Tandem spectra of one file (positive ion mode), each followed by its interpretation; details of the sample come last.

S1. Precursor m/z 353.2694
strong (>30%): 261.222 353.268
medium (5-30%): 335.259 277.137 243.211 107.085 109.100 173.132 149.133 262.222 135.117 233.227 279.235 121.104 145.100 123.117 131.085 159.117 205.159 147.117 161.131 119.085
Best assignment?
Ion formula C21H37O4+; adduct and structure open. Class: Fatty Acyls. Retention 268 s.
Peaks:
  m/z 353.268 C21H37O4+ (precursor)
  m/z 335.259 C21H35O3+ loss of H2O
  m/z 261.222 C18H29O+ loss of C3H8O3
  m/z 243.211 C18H27+ loss of C3H10O4
  m/z 233.227 C17H29+ loss of C4H8O4
  m/z 205.159 C14H21O+ loss of C7H16O3
  m/z 173.132 C13H17+ loss of C8H20O4
  m/z 159.117 C12H15+ loss of C9H22O4
  m/z 149.133 C11H17+
  m/z 147.117 C11H15+
  m/z 145.100 C11H13+
  m/z 135.117 C10H15+
  m/z 131.085 C10H11+
  m/z 123.117 C9H15+
  m/z 119.085 C9H11+
  m/z 109.100 C8H13+
  m/z 107.085 C8H11+

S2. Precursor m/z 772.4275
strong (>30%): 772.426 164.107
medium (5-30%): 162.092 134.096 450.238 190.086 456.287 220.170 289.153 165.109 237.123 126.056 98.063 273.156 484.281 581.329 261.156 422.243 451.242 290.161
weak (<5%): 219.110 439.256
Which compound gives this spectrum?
Likely formula C43H57N5O8 ([M+H]+, ion C43H58N5O8+). Retention 297 s.
Peaks:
  m/z 772.426 C43H58N5O8+ (precursor)
  m/z 450.238 C26H32N3O4+
  m/z 422.243 C25H32N3O3+
  m/z 289.153 C16H21N2O3+
  m/z 273.156 C11H21N4O4+
  m/z 261.156 C10H21N4O4+
  m/z 237.123 C12H17N2O3+
  m/z 220.170 C14H22NO+
  m/z 219.110 C7H15N4O4+
  m/z 190.086 C11H12NO2+
  m/z 164.107 C10H14NO+
  m/z 162.092 C10H12NO+
  m/z 134.096 C9H12N+
  m/z 126.056 C6H8NO2+

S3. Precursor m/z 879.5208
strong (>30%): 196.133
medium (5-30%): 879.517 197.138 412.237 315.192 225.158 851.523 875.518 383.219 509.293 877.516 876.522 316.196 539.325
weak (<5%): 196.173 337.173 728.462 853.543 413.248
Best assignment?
Likely formula C47H70N6O10 ([M+H]+, ion C47H71N6O10+). Class: Peptidomimetics. Retention 321 s.
Candidates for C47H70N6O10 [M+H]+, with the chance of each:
  dolastatin 16, CC1OC(=O)C(C)C(C(C)C)NC(=O)C2CCCN2C(=O)C(C(C)Cc2ccccc2)NC(=O)C2CCCN2C(=O)C(C(C)C)N(C)C(=O)C(C(C)C)OC(=O)C2CCCN2C1=O (50%)
  something else (50%)
Peaks:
  m/z 879.517 C47H71N6O10+ (precursor)
  m/z 851.523 C46H71N6O9+ loss of CO
  m/z 412.237 C27H30N3O+
  m/z 196.133 C11H18NO2+

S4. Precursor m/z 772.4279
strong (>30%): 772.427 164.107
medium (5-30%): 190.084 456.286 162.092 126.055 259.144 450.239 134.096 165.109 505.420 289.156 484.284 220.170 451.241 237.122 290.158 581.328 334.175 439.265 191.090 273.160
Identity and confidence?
Likely formula C43H57N5O8 ([M+H]+, ion C43H58N5O8+). Retention 330 s.
Peaks:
  m/z 772.427 C43H58N5O8+ (precursor)
  m/z 484.284 C32H38NO3+
  m/z 456.286 C26H38N3O4+
  m/z 451.241 C23H35N2O7+
  m/z 450.239 C26H32N3O4+
  m/z 439.265 C31H35O2+
  m/z 334.175 C17H24N3O4+
  m/z 289.156 C16H21N2O3+
  m/z 273.160 C16H21N2O2+
  m/z 259.144 C15H19N2O2+
  m/z 237.122 C12H17N2O3+
  m/z 220.170 C14H22NO+
  m/z 164.107 C10H14NO+
  m/z 134.096 C9H12N+
  m/z 126.055 C6H8NO2+

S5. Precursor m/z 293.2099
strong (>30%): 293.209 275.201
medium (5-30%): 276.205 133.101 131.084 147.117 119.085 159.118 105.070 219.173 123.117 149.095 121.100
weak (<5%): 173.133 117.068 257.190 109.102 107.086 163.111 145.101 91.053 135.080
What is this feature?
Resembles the [M+H-H2O]+ spectrum of FA 18:3 (m/z 261.2213); the precursor differs by +O2. Ion formula C18H29O3+. The link is tentative. Retention 304 s.
Peaks:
  m/z 293.209 C18H29O3+ (precursor)
  m/z 275.201 C18H27O2+ loss of H2O
  m/z 173.133 C13H17+ loss of C5H12O3
  m/z 163.111 C11H15O+ loss of C7H14O2
  m/z 159.118 C12H15+ loss of C6H14O3
  m/z 149.095 C10H13O+ loss of C8H16O2
  m/z 147.117 C11H15+ loss of C7H14O3
  m/z 145.101 C11H13+ loss of C7H16O3
  m/z 135.080 C9H11O+ loss of C9H18O2
  m/z 133.101 C10H13+ loss of C8H16O3
  m/z 131.084 C10H11+ loss of C8H18O3
  m/z 123.117 C9H15+ loss of C9H14O3
  m/z 121.100 C9H13+ loss of C9H16O3
  m/z 119.085 C9H11+ loss of C9H18O3
  m/z 109.102 C8H13+ loss of C10H16O3
  m/z 107.086 C8H11+ loss of C10H18O3
  m/z 105.070 C8H9+ loss of C10H20O3

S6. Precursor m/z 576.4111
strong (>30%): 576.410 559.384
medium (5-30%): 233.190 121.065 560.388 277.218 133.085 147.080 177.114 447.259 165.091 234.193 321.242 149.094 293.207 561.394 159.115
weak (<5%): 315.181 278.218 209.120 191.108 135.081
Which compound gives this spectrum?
Ion formula C30H58NO9+; adduct and structure open. Retention 328 s.
Peaks:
  m/z 576.410 C30H58NO9+ (precursor)
  m/z 559.384 C30H55O9+ loss of NH3
  m/z 447.259 C22H39O9+ loss of C8H19N
  m/z 315.181 C16H27O6+
  m/z 277.218 C18H29O2+
  m/z 233.190 C16H25O+
  m/z 177.114 C11H15NO+•
  m/z 165.091 C10H13O2+
  m/z 147.080 C10H11O+
  m/z 135.081 C9H11O+
  m/z 133.085 C6H13O3+
  m/z 121.065 C8H9O+

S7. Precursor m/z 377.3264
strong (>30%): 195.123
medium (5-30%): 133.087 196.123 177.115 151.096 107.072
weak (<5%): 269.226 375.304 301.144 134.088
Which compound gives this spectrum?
Ion formula C21H45O5+; adduct and structure open. This ion alone may not settle the call. Retention 435 s.
Peaks:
  m/z 195.123 C8H19O5+ loss of C13H26
  m/z 151.096 C6H15O4+

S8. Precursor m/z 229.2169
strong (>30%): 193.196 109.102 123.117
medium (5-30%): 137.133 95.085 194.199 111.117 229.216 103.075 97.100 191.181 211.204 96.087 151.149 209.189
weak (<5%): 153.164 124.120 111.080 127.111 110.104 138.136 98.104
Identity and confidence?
Likely formula C14H28O2 ([M+H]+, ion C14H29O2+). Retention 430 s.
Peaks:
  m/z 229.216 C14H29O2+ (precursor)
  m/z 211.204 C14H27O+ loss of H2O
  m/z 193.196 C14H25+ loss of 2 H2O
  m/z 153.164 C11H21+ loss of C3H8O2
  m/z 127.111 C8H15O+ loss of C6H14O
  m/z 123.117 C9H15+ loss of C5H14O2
  m/z 111.117 C8H15+ loss of C6H14O2
  m/z 111.080 C7H11O+ loss of C7H18O
  m/z 109.102 C8H13+ loss of C6H16O2
  m/z 103.075 C5H11O2+ loss of C9H18
  m/z 97.100 C7H13+ loss of C7H16O2
  m/z 95.085 C7H11+ loss of C7H18O2

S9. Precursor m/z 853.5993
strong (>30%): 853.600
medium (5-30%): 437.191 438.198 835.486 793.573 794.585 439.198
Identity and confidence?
No confident match or formula. Retention 235 s.

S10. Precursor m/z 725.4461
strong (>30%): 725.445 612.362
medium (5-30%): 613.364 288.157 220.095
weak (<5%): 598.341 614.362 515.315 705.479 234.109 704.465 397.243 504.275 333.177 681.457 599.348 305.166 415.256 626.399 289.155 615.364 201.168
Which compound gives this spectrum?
Likely formula C38H62N4O8 ([M+Na]+, ion C38H62N4NaO8+). Class: Peptidomimetics. Retention 385 s.
Candidates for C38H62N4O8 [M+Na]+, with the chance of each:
  C#CCCCC1OC(=O)C(C(C)C)N(C)C(=O)C2CCCN2C(=O)C(C(C)CC)OC(=O)C(C(C)CC)N(C)C(=O)C(C(C)C)NC(=O)C1C (in silico) (7%)
  C#CCCCCC1OC(=O)C(C(C)C)N(C)C(=O)C2CCCN2C(=O)C(C(C)CC)OC(=O)C(C(C)C)N(C)C(=O)C(C(C)C)NC(=O)C1C (in silico) (6%)
  something else (87%)
Peaks:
  m/z 725.445 C38H62N4NaO8+ (precursor)
  m/z 681.457 C37H62N4NaO6+ loss of CO2
  m/z 504.275 C29H39NNaO5+
  m/z 305.166 C20H21N2O+

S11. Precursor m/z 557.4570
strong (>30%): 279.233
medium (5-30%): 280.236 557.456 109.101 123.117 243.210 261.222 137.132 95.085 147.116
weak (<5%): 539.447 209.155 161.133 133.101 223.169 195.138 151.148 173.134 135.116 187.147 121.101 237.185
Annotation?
Ion formula C36H61O4+; adduct and structure open. Class: Fatty Acyls. Retention 448 s.
Peaks:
  m/z 557.456 C36H61O4+ (precursor)
  m/z 539.447 C36H59O3+ loss of H2O
  m/z 279.233 C18H31O2+
  m/z 261.222 C18H29O+
  m/z 243.210 C18H27+
  m/z 209.155 C13H21O2+
  m/z 161.133 C12H17+
  m/z 147.116 C11H15+
  m/z 137.132 C10H17+
  m/z 123.117 C9H15+
  m/z 109.101 C8H13+
  m/z 95.085 C7H11+

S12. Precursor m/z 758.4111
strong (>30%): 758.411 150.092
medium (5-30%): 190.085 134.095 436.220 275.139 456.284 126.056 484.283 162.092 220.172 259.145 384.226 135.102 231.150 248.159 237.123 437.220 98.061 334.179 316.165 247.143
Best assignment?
Likely formula C42H55N5O8 ([M+H]+, ion C42H56N5O8+). Class: Peptidomimetics. Retention 229 s.
Peaks:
  m/z 758.411 C42H56N5O8+ (precursor)
  m/z 316.165 C17H22N3O3+
  m/z 275.139 C15H19N2O3+
  m/z 259.145 C15H19N2O2+
  m/z 248.159 C10H22N3O4+
  m/z 247.143 C14H19N2O2+
  m/z 237.123 C12H17N2O3+
  m/z 231.150 C14H19N2O+
  m/z 190.085 C11H12NO2+
  m/z 162.092 C10H12NO+
  m/z 150.092 C9H12NO+
  m/z 134.095 C9H12N+
  m/z 126.056 C6H8NO2+
  m/z 98.061 C5H8NO+

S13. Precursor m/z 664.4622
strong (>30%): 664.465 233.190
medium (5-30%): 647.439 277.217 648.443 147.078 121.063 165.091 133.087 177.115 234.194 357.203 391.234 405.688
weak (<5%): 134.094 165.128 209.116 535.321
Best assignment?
Ion formula C34H66NO11+; adduct and structure open. Retention 325 s.
Peaks:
  m/z 664.465 C34H66NO11+ (precursor)
  m/z 647.439 C34H63O11+ loss of NH3
  m/z 391.234 C19H35O8+
  m/z 357.203 C22H29O4+
  m/z 277.217 C18H29O2+
  m/z 233.190 C16H25O+
  m/z 209.116 C12H17O3+
  m/z 177.115 C11H15NO+•
  m/z 165.091 C10H13O2+
  m/z 133.087 C6H13O3+

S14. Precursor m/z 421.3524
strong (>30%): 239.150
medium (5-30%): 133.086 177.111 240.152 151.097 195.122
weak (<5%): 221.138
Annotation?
Likely formula C23H48O6 ([M+H]+, ion C23H49O6+). Class: Organooxygen compounds. Retention 432 s.
Candidates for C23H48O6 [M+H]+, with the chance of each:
  2-[2-[2-[2-(2-tridecoxyethoxy)ethoxy]ethoxy]ethoxy]ethanol, CCCCCCCCCCCCCOCCOCCOCCOCCOCCO (46%)
  CC(C)CC(C)CC(C)CC(C)COCCOCCOCCOCCOCCO (4%)
  CC(C)CC(C)CCCC(C)CCOCCOCCOCCOCCOCCO (3%)
  something else (47%)
Peaks:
  m/z 239.150 C10H23O6+ loss of C13H26
  m/z 195.122 C8H19O5+
  m/z 151.097 C6H15O4+

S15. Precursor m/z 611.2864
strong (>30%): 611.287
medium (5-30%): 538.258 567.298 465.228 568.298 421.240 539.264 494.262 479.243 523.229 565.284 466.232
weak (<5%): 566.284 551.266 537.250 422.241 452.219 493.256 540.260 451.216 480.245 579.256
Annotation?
Likely formula C35H38N4O6 ([M+H]+, ion C35H39N4O6+). Class: Tetrapyrroles and derivatives. Retention 334 s.
Peaks:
  m/z 611.287 C35H39N4O6+ (precursor)
  m/z 567.298 C34H39N4O4+ loss of CO2
  m/z 565.284 C34H37N4O4+ loss of CH2O2
  m/z 551.266 C33H35N4O4+ loss of C2H4O2
  m/z 538.258 C34H36NO5+ loss of CH3N3O
  m/z 537.250 C32H33N4O4+ loss of C3H6O2
  m/z 451.216 C33H27N2+ loss of C2H12N2O6
  m/z 421.240 C28H29N4+ loss of C7H10O6

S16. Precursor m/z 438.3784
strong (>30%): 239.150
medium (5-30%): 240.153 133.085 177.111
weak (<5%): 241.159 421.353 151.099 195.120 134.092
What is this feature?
Likely formula C23H48O6 ([M+NH4]+, ion C23H52NO6+). Class: Organooxygen compounds. Retention 429 s.
Candidates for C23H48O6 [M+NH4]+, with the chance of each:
  2-[2-[2-[2-(2-tridecoxyethoxy)ethoxy]ethoxy]ethoxy]ethanol, CCCCCCCCCCCCCOCCOCCOCCOCCOCCO (16%)
  CCCCCCCCCCCC(C)OCCOCCOCCOCCOCCO (in silico) (12%)
  something else (72%)
Peaks:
  m/z 239.150 C10H23O6+ loss of C13H29N

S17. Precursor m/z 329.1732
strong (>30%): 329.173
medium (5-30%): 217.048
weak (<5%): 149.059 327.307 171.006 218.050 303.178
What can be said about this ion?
Likely formula C18H26O4 ([M+Na]+, ion C18H26NaO4+). Class: Benzene and substituted derivatives. Retention 439 s.
Candidates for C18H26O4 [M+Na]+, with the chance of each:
  1-O-ethyl 2-O-(2-ethylhexyl) benzene-1,2-dicarboxylate, CCCCC(CC)COC(=O)c1ccccc1C(=O)OCC (18%)
  1-O-ethyl 2-O-octan-2-yl benzene-1,2-dicarboxylate, CCCCCCC(C)OC(=O)c1ccccc1C(=O)OCC (9%)
  something else (73%)
Peaks:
  m/z 329.173 C18H26NaO4+ (precursor)
  m/z 217.048 C10H10NaO4+ loss of C8H16
  m/z 149.059 C9H9O2+ loss of C9H17NaO2

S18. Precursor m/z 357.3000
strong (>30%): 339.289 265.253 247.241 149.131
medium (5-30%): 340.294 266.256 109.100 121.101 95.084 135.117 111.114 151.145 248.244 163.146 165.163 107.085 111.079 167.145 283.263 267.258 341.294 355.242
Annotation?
Level 3: C21H40O4 | [M+H]+ | MG 18:1 or isomer. Retention 380 s.
Peaks:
  m/z 339.289 C21H39O3+ loss of H2O
  m/z 283.263 C18H35O2+ loss of C3H6O2
  m/z 265.253 C18H33O+ loss of C3H8O3
  m/z 247.241 C18H31+ loss of C3H10O4
  m/z 165.163 C12H21+ loss of C9H20O4
  m/z 149.131 C11H17+
  m/z 135.117 C10H15+
  m/z 121.101 C9H13+
  m/z 111.079 C7H11O+
  m/z 107.085 C8H11+

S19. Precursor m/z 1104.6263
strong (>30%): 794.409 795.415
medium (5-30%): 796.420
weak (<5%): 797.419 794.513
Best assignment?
Unassigned. Retention 302 s.

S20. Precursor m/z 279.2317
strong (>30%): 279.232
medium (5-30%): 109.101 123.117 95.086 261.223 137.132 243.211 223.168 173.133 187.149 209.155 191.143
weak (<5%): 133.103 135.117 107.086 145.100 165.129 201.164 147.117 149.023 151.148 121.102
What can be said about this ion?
Ion formula C18H31O2+; adduct and structure open. Retention 446 s.
Peaks:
  m/z 279.232 C18H31O2+ (precursor)
  m/z 261.223 C18H29O+ loss of H2O
  m/z 243.211 C18H27+ loss of 2 H2O
  m/z 223.168 C14H23O2+ loss of C4H8
  m/z 201.164 C15H21+ loss of C3H10O2
  m/z 191.143 C13H19O+ loss of C5H12O
  m/z 151.148 C11H19+ loss of C7H12O2
  m/z 147.117 C11H15+ loss of C7H16O2
  m/z 137.132 C10H17+ loss of C8H14O2
  m/z 135.117 C10H15+ loss of C8H16O2
  m/z 123.117 C9H15+ loss of C9H16O2
  m/z 121.102 C9H13+ loss of C9H18O2
  m/z 109.101 C8H13+ loss of C10H18O2
  m/z 107.086 C8H11+ loss of C10H20O2
  m/z 95.086 C7H11+ loss of C11H20O2

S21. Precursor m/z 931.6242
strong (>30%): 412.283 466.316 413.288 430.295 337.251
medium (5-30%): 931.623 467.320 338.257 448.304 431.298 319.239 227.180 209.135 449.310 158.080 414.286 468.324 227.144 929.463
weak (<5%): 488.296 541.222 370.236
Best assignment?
Ion formula C52H87N2O12+; adduct and structure open. Class: Steroids and steroid derivatives. Retention 183 s.
Peaks:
  m/z 931.623 C52H87N2O12+ (precursor)
  m/z 488.296 C35H38NO+
  m/z 466.316 C26H44NO6+
  m/z 448.304 C26H42NO5+
  m/z 430.295 C26H40NO4+
  m/z 412.283 C26H38NO3+
  m/z 370.236 C23H32NO3+
  m/z 338.257 C19H34N2O3+•
  m/z 337.251 C24H33O+
  m/z 319.239 C19H31N2O2+
  m/z 227.180 C17H23+
  m/z 227.144 C16H19O+

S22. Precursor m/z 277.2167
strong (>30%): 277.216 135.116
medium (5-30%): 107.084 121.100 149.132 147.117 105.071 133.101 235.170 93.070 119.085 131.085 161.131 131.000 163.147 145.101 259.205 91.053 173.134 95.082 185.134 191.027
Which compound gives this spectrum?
Ion formula C18H29O2+; adduct and structure open. Retention 280 s.
Peaks:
  m/z 277.216 C18H29O2+ (precursor)
  m/z 259.205 C18H27O+ loss of H2O
  m/z 235.170 C15H23O2+ loss of C3H6
  m/z 149.132 C11H17+ loss of C7H12O2
  m/z 147.117 C11H15+ loss of C7H14O2
  m/z 145.101 C11H13+ loss of C7H16O2
  m/z 135.116 C10H15+ loss of C8H14O2
  m/z 133.101 C10H13+ loss of C8H16O2
  m/z 131.085 C10H11+ loss of C8H18O2
  m/z 119.085 C9H11+ loss of C9H18O2
  m/z 107.084 C8H11+ loss of C10H18O2
  m/z 93.070 C7H9+ loss of C11H20O2
  m/z 91.053 C7H7+ loss of C11H22O2

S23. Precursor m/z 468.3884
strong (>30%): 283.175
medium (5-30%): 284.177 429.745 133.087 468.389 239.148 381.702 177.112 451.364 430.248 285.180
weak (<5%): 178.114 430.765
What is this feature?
Likely formula C24H50O7 ([M+NH4]+, ion C24H54NO7+). Retention 386 s.
Candidates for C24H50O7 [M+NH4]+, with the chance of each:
  Hexaethylene glycol monododecyl ether, CCCCCCCCCCCCOCCOCCOCCOCCOCCOCCO (35%)
  CCCCCCCCCCC(C)OCCOCCOCCOCCOCCOCCO (in silico) (8%)
  something else (57%)
Peaks:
  m/z 468.389 C24H54NO7+ (precursor)
  m/z 451.364 C24H51O7+ loss of NH3
  m/z 283.175 C12H27O7+ loss of C12H27N
  m/z 239.148 C10H23O6+

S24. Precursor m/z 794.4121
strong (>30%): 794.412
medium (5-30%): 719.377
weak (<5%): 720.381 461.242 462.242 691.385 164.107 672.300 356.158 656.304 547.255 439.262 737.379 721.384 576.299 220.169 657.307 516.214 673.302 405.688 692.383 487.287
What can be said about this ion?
Likely formula C43H57N5O8 ([M+Na]+, ion C43H57N5NaO8+). This ion alone may not settle the call. Retention 298 s.
Peaks:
  m/z 794.412 C43H57N5NaO8+ (precursor)
  m/z 737.379 C42H54N2NaO8+ loss of CH3N3
  m/z 719.377 C41H52N4NaO6+ loss of C2H5NO2
  m/z 220.169 C14H22NO+
  m/z 164.107 C10H14NO+

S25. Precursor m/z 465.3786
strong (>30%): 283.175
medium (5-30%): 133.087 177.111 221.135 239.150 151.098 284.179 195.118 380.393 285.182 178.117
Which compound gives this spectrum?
Likely formula C25H52O7 ([M+H]+, ion C25H53O7+). Class: Organooxygen compounds. Retention 427 s.
Candidates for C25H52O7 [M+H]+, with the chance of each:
  CCCCCCCCCCCCCOCCOCCOCCOCCOCCOCCO (8%)
  CCCCCCCCC(CCCC)OCCOCCOCCOCCOCCOCCO (4%)
  CCCCCCCC(CCCCC)OCCOCCOCCOCCOCCOCCO (4%)
  CCCCCCCCCCCC(C)OCCOCCOCCOCCOCCOCCO (in silico) (3%)
  something else (81%)
Peaks:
  m/z 283.175 C12H27O7+ loss of C13H26
  m/z 239.150 C10H23O6+

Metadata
Organism or sample type: Cyanobacteria
MS platform: maXis
Project: Cyanobacteria Plate 32 33 34
